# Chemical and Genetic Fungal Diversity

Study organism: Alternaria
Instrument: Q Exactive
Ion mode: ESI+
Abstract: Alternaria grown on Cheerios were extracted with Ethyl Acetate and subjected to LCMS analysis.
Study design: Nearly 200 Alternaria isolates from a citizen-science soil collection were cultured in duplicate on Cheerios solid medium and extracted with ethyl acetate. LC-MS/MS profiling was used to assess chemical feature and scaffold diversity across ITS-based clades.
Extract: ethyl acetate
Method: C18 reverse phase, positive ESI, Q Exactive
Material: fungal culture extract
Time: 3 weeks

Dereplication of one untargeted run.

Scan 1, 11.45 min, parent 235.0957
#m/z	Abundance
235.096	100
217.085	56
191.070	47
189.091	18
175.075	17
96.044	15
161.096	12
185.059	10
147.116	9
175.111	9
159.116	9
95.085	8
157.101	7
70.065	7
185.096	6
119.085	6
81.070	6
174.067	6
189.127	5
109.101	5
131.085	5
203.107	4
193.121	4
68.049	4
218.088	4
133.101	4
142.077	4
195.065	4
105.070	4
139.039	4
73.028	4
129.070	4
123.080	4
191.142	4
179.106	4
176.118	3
Best formula C13H14O4 as [M+H]+; not identified further.
Peak formulas, by exact mass: 73.028 C3H5O2+; 81.070 C6H9+; 95.085 C7H11+; 105.070 C8H9+; 119.085 C9H11+; 123.080 C8H11O+; 129.070 C10H9+; 131.085 C10H11+; 133.101 C10H13+; 139.039 C7H7O3+ (C6H8O lost); 147.116 C11H15+ (C2O4 lost); 157.101 C12H13+ (CH2O4 lost); 161.096 C11H13O+ (C2H2O3 lost); 175.075 C11H11O2+ (C2H4O2 lost); 179.106 C11H15O2+ (C2O2 lost); 185.059 C12H9O2+ (CH6O2 lost); 189.091 C12H13O2+ (CH2O2 lost); 191.070 C11H11O3+ (C2H4O lost); 195.065 C10H11O4+ (C3H4 lost); 217.085 C13H13O3+ (H2O lost); 235.096 precursor

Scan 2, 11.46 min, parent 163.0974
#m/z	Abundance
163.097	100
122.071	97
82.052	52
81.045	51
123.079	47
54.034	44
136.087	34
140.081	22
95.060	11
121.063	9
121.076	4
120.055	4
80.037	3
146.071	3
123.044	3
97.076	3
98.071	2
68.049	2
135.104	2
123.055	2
Ion formula C8H11N4+; adduct and structure open. Confidence 1.00.
Peak formulas, by exact mass: 54.034 C3H4N+; 81.045 C4H5N2+ (C4H6N2 lost); 95.060 C5H7N2+ (C3H4N2 lost); 122.071 C6H8N3+ (C2H3N lost); 123.079 C6H9N3+•; 136.087 C7H10N3+ (HCN lost); 163.097 precursor

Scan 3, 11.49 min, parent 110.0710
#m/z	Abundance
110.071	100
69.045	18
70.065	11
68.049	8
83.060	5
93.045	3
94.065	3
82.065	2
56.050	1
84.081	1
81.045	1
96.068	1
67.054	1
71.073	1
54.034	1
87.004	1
Ion formula C5H8N3+; adduct and structure open. Confidence 1.00.
Peak formulas, by exact mass: 56.050 C3H6N+ (C2H2N2 lost); 68.049 C4H6N+ (CH2N2 lost); 69.045 C3H5N2+ (C2H3N lost); 70.065 C4H8N+ (CN2 lost); 81.045 C4H5N2+ (CH3N lost); 83.060 C4H7N2+ (HCN lost); 93.045 C5H5N2+ (NH3 lost); 110.071 precursor

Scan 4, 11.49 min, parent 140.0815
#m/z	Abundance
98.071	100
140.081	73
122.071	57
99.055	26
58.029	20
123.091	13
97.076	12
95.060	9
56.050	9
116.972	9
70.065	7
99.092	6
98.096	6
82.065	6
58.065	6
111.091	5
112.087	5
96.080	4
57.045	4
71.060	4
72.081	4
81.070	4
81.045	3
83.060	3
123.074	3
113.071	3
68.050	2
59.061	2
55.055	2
Ion formula C6H10N3O+; adduct and structure open. Confidence 0.99.
Peak formulas, by exact mass: 56.050 C3H6N+ (C3H4N2O lost); 57.045 C2H5N2+ (C4H5NO lost); 58.029 C2H4NO+ (C4H6N2 lost); 58.065 C3H8N+ (C3H2N2O lost); 70.065 C4H8N+ (C2H2N2O lost); 82.065 C5H8N+ (CH2N2O lost); 95.060 C5H7N2+ (CH3NO lost); 97.076 C5H9N2+ (HNCO lost); 98.071 C4H8N3+ (C2H2O lost); 99.055 C4H7N2O+ (C2H3N lost); 112.087 C5H10N3+ (CO lost); 122.071 C6H8N3+ (H2O lost); 140.081 precursor

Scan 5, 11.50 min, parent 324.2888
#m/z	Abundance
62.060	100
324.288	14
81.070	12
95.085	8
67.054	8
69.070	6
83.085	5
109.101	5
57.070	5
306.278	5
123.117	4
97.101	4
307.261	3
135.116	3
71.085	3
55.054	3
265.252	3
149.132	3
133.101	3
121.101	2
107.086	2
Lipid NAE 18:2 (C20H37NO2, [M+H]+); chains and positions are not fixed. Confidence 0.97.
Peak formulas, by exact mass: 57.070 C4H9+; 62.060 C2H8NO+; 67.054 C5H7+; 69.070 C5H9+; 81.070 C6H9+; 83.085 C6H11+; 95.085 C7H11+; 97.101 C7H13+; 109.101 C8H13+; 123.117 C9H15+; 306.278 C20H36NO+ (H2O lost); 324.288 precursor

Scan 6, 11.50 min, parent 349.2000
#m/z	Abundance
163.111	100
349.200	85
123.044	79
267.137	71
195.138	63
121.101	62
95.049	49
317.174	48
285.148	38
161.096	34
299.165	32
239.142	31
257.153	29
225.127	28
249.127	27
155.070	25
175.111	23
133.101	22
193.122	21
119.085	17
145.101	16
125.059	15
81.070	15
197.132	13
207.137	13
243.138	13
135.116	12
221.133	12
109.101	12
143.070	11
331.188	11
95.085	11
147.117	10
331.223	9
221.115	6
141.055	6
Ion formula C20H29O5+; adduct and structure open. Confidence 0.99.
Peak formulas, by exact mass: 81.070 C6H9+; 95.049 C6H7O+; 95.085 C7H11+; 109.101 C8H13+; 119.085 C9H11+; 121.101 C9H13+; 123.044 C7H7O2+; 125.059 C7H9O2+; 133.101 C10H13+; 135.116 C10H15+; 141.055 C7H9O3+; 143.070 C7H11O3+; 145.101 C11H13+; 147.117 C11H15+; 155.070 C8H11O3+; 161.096 C11H13O+; 163.111 C11H15O+; 175.111 C12H15O+; 193.122 C12H17O2+; 195.138 C12H19O2+; 197.132 C15H17+; 207.137 C13H19O2+; 221.133 C17H17+; 239.142 C17H19O+; 243.138 C16H19O2+; 249.127 C18H17O+; 257.153 C17H21O2+ (C3H8O3 lost); 267.137 C18H19O2+ (C2H10O3 lost); 285.148 C18H21O3+ (C2H8O2 lost); 317.174 C19H25O4+ (CH4O lost); 349.200 precursor

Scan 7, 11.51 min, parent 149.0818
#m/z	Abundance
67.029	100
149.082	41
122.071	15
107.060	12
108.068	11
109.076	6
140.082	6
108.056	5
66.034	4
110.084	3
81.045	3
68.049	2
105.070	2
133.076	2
Ion formula C7H9N4+; adduct and structure open. Confidence 1.00.
Peak formulas, by exact mass: 66.034 C4H4N+ (C3H5N3 lost); 67.029 C3H3N2+ (C4H6N2 lost); 107.060 C6H7N2+ (CH2N2 lost); 108.056 C5H6N3+ (C2H3N lost); 108.068 C6H8N2+•; 109.076 C6H9N2+ (CN2 lost); 122.071 C6H8N3+ (HCN lost); 149.082 precursor

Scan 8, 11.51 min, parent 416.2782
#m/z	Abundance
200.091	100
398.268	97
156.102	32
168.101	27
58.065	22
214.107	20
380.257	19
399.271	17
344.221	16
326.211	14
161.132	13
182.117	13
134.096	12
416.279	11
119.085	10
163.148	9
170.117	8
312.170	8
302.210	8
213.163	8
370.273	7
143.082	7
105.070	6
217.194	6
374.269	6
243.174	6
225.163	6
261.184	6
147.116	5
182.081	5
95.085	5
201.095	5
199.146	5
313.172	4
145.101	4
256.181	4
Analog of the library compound (CCC(C)c1c(O)c(C(=O)C2C3C(C)CC(C)CC3C=CC2C2(C)OC2C)c(O)n1C); mass difference -14.0157, -CH2. Ion C25H38NO4+, neutral C25H37NO4. Suggests one CH2 fewer (demethylated form or lower homolog). Treat the relationship as a lead only.
Peak formulas, by exact mass: 95.085 C7H11+; 105.070 C8H9+; 119.085 C9H11+; 145.101 C11H13+; 147.116 C11H15+; 156.102 C8H14NO2+; 161.132 C12H17+; 163.148 C12H19+; 168.101 C9H14NO2+; 170.117 C9H16NO2+; 182.081 C9H12NO3+; 182.117 C10H16NO2+; 200.091 C9H14NO4+; 213.163 C16H21+; 214.107 C10H16NO4+; 225.163 C17H21+; 243.174 C17H23O+; 261.184 C17H25O2+; 302.210 C19H28NO2+; 326.211 C21H28NO2+ (C4H10O2 lost); 344.221 C21H30NO3+ (C4H8O lost); 370.273 C24H36NO2+ (CH2O2 lost); 374.269 C23H36NO3+ (C2H2O lost); 380.257 C25H34NO2+ (2 H2O lost); 398.268 C25H36NO3+ (H2O lost); 416.279 precursor

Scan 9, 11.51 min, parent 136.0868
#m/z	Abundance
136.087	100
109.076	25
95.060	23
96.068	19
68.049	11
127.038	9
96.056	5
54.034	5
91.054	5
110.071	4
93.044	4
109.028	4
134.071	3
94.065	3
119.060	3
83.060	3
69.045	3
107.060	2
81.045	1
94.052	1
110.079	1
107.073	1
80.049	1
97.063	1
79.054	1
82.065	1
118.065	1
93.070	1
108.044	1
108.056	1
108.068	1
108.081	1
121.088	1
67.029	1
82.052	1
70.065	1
Ion formula C7H10N3+; adduct and structure open. Confidence 1.00.
Peak formulas, by exact mass: 54.034 C3H4N+ (C4H6N2 lost); 68.049 C4H6N+ (C3H4N2 lost); 69.045 C3H5N2+ (C4H5N lost); 79.054 C6H7+ (CH3N3 lost); 80.049 C5H6N+ (C2H4N2 lost); 81.045 C4H5N2+ (C3H5N lost); 82.065 C5H8N+ (C2H2N2 lost); 83.060 C4H7N2+ (C3H3N lost); 93.044 C5H5N2+ (C2H5N lost); 94.065 C6H8N+ (CH2N2 lost); 95.060 C5H7N2+ (C2H3N lost); 96.056 C4H6N3+ (C3H4 lost); 107.060 C6H7N2+ (CH3N lost); 109.076 C6H9N2+ (HCN lost); 110.071 C5H8N3+ (C2H2 lost); 119.060 C7H7N2+ (NH3 lost); 136.087 precursor

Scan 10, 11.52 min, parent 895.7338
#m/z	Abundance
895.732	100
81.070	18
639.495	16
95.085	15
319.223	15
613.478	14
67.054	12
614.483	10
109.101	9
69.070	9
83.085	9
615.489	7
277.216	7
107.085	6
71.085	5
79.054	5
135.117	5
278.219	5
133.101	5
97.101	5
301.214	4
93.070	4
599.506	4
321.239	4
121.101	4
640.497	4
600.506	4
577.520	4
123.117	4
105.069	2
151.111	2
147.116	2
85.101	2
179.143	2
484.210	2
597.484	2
Tentative composition C55H100NaO7+.
Peak formulas, by exact mass: 67.054 C5H7+; 69.070 C5H9+; 71.085 C5H11+; 79.054 C6H7+; 81.070 C6H9+; 83.085 C6H11+; 85.101 C6H13+; 93.070 C7H9+; 95.085 C7H11+; 97.101 C7H13+; 105.069 C8H9+; 107.085 C8H11+; 109.101 C8H13+; 121.101 C9H13+; 123.117 C9H15+; 133.101 C10H13+; 135.117 C10H15+; 147.116 C11H15+; 151.111 C10H15O+; 179.143 C12H19O+; 277.216 C18H29O2+; 301.214 C18H30NaO2+; 319.223 C18H32NaO3+; 321.239 C18H34NaO3+; 597.484 C37H66NaO4+; 613.478 C37H66NaO5+; 639.495 C39H68NaO5+; 895.732 precursor

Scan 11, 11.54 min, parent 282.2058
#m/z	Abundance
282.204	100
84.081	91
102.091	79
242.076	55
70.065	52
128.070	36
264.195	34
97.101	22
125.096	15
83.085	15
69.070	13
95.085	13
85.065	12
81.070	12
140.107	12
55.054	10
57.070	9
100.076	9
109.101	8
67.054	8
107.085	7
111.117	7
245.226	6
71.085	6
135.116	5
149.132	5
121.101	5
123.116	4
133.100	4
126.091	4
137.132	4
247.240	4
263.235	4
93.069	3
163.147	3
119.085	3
Ion formula C16H28NO3+; adduct and structure open. Confidence 1.00.
Ranked candidates for C16H27NO3 [M+H]+: 30% CC=CCCCCC(=O)C(C)C(=O)N1CCCC1CO; 70% other
Peak formulas, by exact mass: 55.054 C4H7+; 57.070 C4H9+; 67.054 C5H7+; 69.070 C5H9+; 70.065 C4H8N+; 71.085 C5H11+; 81.070 C6H9+; 83.085 C6H11+; 84.081 C5H10N+; 85.065 C5H9O+; 95.085 C7H11+; 97.101 C7H13+; 100.076 C5H10NO+; 102.091 C5H12NO+; 107.085 C8H11+; 109.101 C8H13+; 111.117 C8H15+; 121.101 C9H13+; 123.116 C9H15+; 125.096 C8H13O+; 126.091 C7H12NO+; 128.070 C6H10NO2+; 133.100 C10H13+; 135.116 C10H15+; 140.107 C8H14NO+; 149.132 C11H17+; 264.195 C16H26NO2+ (H2O lost); 282.204 precursor

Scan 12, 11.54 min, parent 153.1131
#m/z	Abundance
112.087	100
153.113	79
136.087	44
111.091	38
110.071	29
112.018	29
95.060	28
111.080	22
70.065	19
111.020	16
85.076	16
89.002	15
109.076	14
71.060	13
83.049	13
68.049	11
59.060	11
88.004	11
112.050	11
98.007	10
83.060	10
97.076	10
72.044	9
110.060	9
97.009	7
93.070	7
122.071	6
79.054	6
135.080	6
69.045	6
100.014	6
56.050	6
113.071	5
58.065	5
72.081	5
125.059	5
Ion formula C7H13N4+; adduct and structure open. Confidence 1.00.
Peak formulas, by exact mass: 56.050 C3H6N+ (C4H7N3 lost); 58.065 C3H8N+ (C4H5N3 lost); 59.060 C2H7N2+ (C5H6N2 lost); 68.049 C4H6N+ (C3H7N3 lost); 69.045 C3H5N2+ (C4H8N2 lost); 70.065 C4H8N+ (C3H5N3 lost); 71.060 C3H7N2+ (C4H6N2 lost); 72.081 C4H10N+ (C3H3N3 lost); 83.060 C4H7N2+ (C3H6N2 lost); 85.076 C4H9N2+ (C3H4N2 lost); 95.060 C5H7N2+ (C2H6N2 lost); 97.076 C5H9N2+ (C2H4N2 lost); 109.076 C6H9N2+ (CH4N2 lost); 110.071 C5H8N3+ (C2H5N lost); 111.091 C6H11N2+ (CH2N2 lost); 112.087 C5H10N3+ (C2H3N lost); 122.071 C6H8N3+ (CH5N lost); 136.087 C7H10N3+ (NH3 lost); 153.113 precursor

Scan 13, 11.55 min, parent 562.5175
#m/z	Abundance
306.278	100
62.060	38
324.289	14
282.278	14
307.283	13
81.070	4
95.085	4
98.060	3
C36H68NO3+; most likely C36H67NO3 as [M+H]+. No structure assigned. Class: Fatty Acyls. Confidence 0.78.
Ranked candidates for C36H67NO3 [M+H]+: 15% CCCCCC=CCC=CCCCCCCCC(=O)NCCOC(=O)CCCCCCCCCCCCCCC (in silico); 7% N-hexadecanoyl-N-(2-hydroxyethyl)octadeca-9,12-dienamide, CCCCCC=CCC=CCCCCCCCC(=O)N(CCO)C(=O)CCCCCCCCCCCCCCC; 6% 2-(hexadecanoylamino)ethyl (9Z,12Z)-octadeca-9,12-dienoate, CCCCCC=CCC=CCCCCCCCC(=O)OCCNC(=O)CCCCCCCCCCCCCCC; 72% other
Peak formulas, by exact mass: 62.060 C2H8NO+; 81.070 C6H9+; 95.085 C7H11+; 282.278 C18H36NO+; 306.278 C20H36NO+; 324.289 C20H38NO2+

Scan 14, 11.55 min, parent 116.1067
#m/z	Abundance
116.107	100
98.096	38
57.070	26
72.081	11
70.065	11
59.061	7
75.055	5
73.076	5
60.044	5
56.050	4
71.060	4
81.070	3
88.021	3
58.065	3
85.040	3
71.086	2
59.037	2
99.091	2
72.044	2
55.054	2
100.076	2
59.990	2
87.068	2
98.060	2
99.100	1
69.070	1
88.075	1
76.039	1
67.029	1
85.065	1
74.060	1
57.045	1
Ion formula C6H14NO+; adduct and structure open. May be an in-source fragment. Confidence 1.00.
Peak formulas, by exact mass: 55.054 C4H7+ (C2H7NO lost); 56.050 C3H6N+ (C3H8O lost); 57.070 C4H9+ (C2H5NO lost); 58.065 C3H8N+ (C3H6O lost); 60.044 C2H6NO+ (C4H8 lost); 70.065 C4H8N+ (C2H6O lost); 71.086 C5H11+ (CH3NO lost); 72.044 C3H6NO+ (C3H8 lost); 72.081 C4H10N+ (C2H4O lost); 81.070 C6H9+ (H2O + NH3 lost); 98.096 C6H12N+ (H2O lost); 100.076 C5H10NO+ (CH4 lost); 116.107 precursor

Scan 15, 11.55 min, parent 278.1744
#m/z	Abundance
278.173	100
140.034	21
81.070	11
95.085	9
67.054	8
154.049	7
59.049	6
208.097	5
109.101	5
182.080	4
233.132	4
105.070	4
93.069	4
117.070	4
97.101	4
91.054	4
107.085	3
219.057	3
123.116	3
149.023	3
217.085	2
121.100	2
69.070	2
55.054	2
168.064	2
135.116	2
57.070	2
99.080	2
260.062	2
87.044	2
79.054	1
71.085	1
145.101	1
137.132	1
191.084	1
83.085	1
C16H24NO3+; most likely C16H23NO3 as [M+H]+. No structure assigned. Confidence 0.98.
Ranked candidates for C16H23NO3 [M+H]+: 18% Cordypyridone B, C=CC1(C)CC(C)CC(C)C1c1c(O)ccn(O)c1=O; 8% CC1CC(C)C2c3c(ccn(O)c3=O)OC(C)C2(C)C1; 4% Asperpyridone A, COn1ccc2c(c1=O)C1C(C)CC(C)CC1C(C)O2; 4% Hypocrellutin A, CC1CC(C)C2c3c(ccn(O)c3=O)OC(C)(C1)C2C; 3% Methyl pyridoxatin, C=CC1CC(C)CC(C)C1c1c(O)ccn(OC)c1=O; 63% other
Peak formulas, by exact mass: 55.054 C4H7+; 57.070 C4H9+; 59.049 C3H7O+; 67.054 C5H7+; 69.070 C5H9+; 71.085 C5H11+; 79.054 C6H7+; 81.070 C6H9+; 83.085 C6H11+; 87.044 C4H7O2+; 91.054 C7H7+; 93.069 C7H9+; 95.085 C7H11+; 97.101 C7H13+; 99.080 C6H11O+; 105.070 C8H9+; 107.085 C8H11+; 109.101 C8H13+; 117.070 C9H9+; 121.100 C9H13+; 123.116 C9H15+; 135.116 C10H15+; 137.132 C10H17+; 140.034 C6H6NO3+; 145.101 C11H13+; 149.023 C8H5O3+; 154.049 C7H8NO3+; 168.064 C8H10NO3+; 182.080 C9H12NO3+ (C7H12 lost); 208.097 C11H14NO3+ (C5H10 lost); 278.173 precursor

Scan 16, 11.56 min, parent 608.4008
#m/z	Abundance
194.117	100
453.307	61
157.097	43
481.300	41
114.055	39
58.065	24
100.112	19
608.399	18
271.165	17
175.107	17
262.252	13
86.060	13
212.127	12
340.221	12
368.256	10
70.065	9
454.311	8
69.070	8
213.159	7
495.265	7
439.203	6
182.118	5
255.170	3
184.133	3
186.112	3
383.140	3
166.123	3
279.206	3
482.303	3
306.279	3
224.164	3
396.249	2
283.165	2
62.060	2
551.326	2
C31H54N5O7+; most likely C31H53N5O7 as [M+H]+. No structure assigned. Class: Peptidomimetics. Confidence 0.99.
Ranked candidates for C31H53N5O7 [M+H]+: 7% CCC(C)C1NC(=O)C2CCCN2C(=O)C(C(C)CC)OC(=O)CCNC(=O)C(C)N(C)C(=O)C(C(C)CC)N(C)C1=O; 6% CCC(C)C1N=C(O)C2CCCN2C(=O)C(CC(C)C)OC(=O)CCN=C(O)C(C)N(C)C(=O)C(C(C)CC)N(C)C1=O; 87% other
Peak formulas, by exact mass: 58.065 C3H8N+; 69.070 C5H9+; 70.065 C4H8N+; 86.060 C4H8NO+; 100.112 C6H14N+; 114.055 C5H8NO2+; 157.097 C7H13N2O2+; 175.107 C7H15N2O3+; 182.118 C10H16NO2+; 194.117 C11H16NO2+; 212.127 C11H18NO3+; 213.159 C11H21N2O2+; 262.252 C18H32N+; 271.165 C13H23N2O4+; 340.221 C17H30N3O4+; 453.307 C23H41N4O5+; 481.300 C24H41N4O6+; 608.399 precursor

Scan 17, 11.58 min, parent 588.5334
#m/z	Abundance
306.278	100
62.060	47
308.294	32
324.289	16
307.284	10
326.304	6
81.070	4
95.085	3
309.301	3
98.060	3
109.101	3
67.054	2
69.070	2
C38H70NO3+; most likely C38H69NO3 as [M+H]+. No structure assigned. Class: Fatty Acyls. Confidence 0.92.
Ranked candidates for C38H69NO3 [M+H]+: 19% CCCCCC=CCC=CCCCCCCCC(=O)NCCOC(=O)CCCCCCCC=CCCCCCCCC (in silico); 81% other
Peak formulas, by exact mass: 62.060 C2H8NO+; 81.070 C6H9+; 306.278 C20H36NO+; 308.294 C20H38NO+; 324.289 C20H38NO2+; 326.304 C20H40NO2+

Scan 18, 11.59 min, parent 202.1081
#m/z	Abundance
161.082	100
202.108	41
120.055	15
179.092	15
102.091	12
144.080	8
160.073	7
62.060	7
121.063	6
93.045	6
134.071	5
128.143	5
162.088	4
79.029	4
Ion formula C10H12N5+; adduct and structure open. Confidence 1.00.
Peak formulas, by exact mass: 79.029 C4H3N2+; 93.045 C5H5N2+; 120.055 C6H6N3+ (C4H6N2 lost); 134.071 C7H8N3+ (C3H4N2 lost); 161.082 C8H9N4+ (C2H3N lost); 202.108 precursor
